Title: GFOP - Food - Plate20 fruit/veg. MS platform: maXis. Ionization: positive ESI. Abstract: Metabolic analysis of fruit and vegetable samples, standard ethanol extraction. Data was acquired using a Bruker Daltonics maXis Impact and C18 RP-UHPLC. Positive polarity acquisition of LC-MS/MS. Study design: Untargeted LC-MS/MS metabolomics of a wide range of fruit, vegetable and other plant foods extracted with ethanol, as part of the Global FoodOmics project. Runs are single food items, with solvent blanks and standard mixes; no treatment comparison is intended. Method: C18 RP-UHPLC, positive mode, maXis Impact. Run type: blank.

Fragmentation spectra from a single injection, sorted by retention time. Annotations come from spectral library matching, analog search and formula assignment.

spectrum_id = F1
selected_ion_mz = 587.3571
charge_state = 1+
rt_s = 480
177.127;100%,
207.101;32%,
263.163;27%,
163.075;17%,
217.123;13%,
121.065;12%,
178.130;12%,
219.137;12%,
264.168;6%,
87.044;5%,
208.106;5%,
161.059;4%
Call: Level 3: C34H50O8 | [M+H]+ | Cc1cc(CCC(=O)OCCOCCOCCOC(=O)CCc2cc(C)c(O)c(C(C)(C)C)c2)cc(C(C)(C)C)c1O or isomer.
Assigned peaks: m/z 87.044 C4H7O2+ | m/z 121.065 C8H9O+ | m/z 163.075 C10H11O2+ | m/z 177.127 C12H17O+ | m/z 207.101 C12H15O3+ | m/z 219.137 C14H19O2+ | m/z 263.163 C16H23O3+

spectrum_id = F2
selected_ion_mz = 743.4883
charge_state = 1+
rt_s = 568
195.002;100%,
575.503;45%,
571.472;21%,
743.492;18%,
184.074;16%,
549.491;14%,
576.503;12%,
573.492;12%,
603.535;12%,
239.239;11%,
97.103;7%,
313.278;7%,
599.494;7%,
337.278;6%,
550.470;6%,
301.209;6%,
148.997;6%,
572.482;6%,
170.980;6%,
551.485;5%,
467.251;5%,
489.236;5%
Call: Likely formula C38H73O10P ([M+Na]+, ion C38H73NaO10P+). Class: Glycerophospholipids.
Assigned peaks: m/z 148.997 C2H7NaO4P+ | m/z 184.074 C9H12O4+• | m/z 195.002 C3H9NaO6P+ | m/z 467.251 C23H41NaO6P+ | m/z 549.491 C35H65O4+ loss of C3H8NaO6P | m/z 603.535 C37H72NaO4+ loss of CHO6P | m/z 743.492 precursor

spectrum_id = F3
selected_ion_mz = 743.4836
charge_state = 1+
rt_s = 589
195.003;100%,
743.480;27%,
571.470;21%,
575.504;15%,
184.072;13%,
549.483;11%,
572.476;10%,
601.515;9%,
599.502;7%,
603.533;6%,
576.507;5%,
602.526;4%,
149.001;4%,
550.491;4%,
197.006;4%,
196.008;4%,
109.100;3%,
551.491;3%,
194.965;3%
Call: Likely formula C38H73O10P ([M+Na]+, ion C38H73NaO10P+).
Assigned peaks: m/z 195.003 C3H9NaO6P+ | m/z 599.502 C37H68NaO4+ loss of CH5O6P | m/z 601.515 C37H70NaO4+ loss of CH3O6P | m/z 603.533 C37H72NaO4+ loss of CHO6P | m/z 743.480 precursor

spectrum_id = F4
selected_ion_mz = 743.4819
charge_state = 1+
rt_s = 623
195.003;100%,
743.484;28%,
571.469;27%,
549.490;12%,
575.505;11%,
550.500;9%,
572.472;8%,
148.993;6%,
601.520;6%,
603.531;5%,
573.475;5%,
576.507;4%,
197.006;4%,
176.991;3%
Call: Likely formula C38H73O10P ([M+Na]+, ion C38H73NaO10P+).
Assigned peaks: m/z 195.003 C3H9NaO6P+ | m/z 549.490 C35H65O4+ loss of C3H8NaO6P | m/z 575.505 C37H67O4+ loss of CH6NaO6P | m/z 601.520 C37H70NaO4+ loss of CH3O6P | m/z 603.531 C37H72NaO4+ loss of CHO6P | m/z 743.484 precursor

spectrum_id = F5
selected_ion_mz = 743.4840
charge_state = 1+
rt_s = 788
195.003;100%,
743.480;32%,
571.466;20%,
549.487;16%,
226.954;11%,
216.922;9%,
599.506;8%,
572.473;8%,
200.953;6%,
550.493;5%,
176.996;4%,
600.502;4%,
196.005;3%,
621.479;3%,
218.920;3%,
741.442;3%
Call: Likely formula C38H73O10P ([M+Na]+, ion C38H73NaO10P+).
Assigned peaks: m/z 195.003 C3H9NaO6P+ | m/z 743.480 precursor
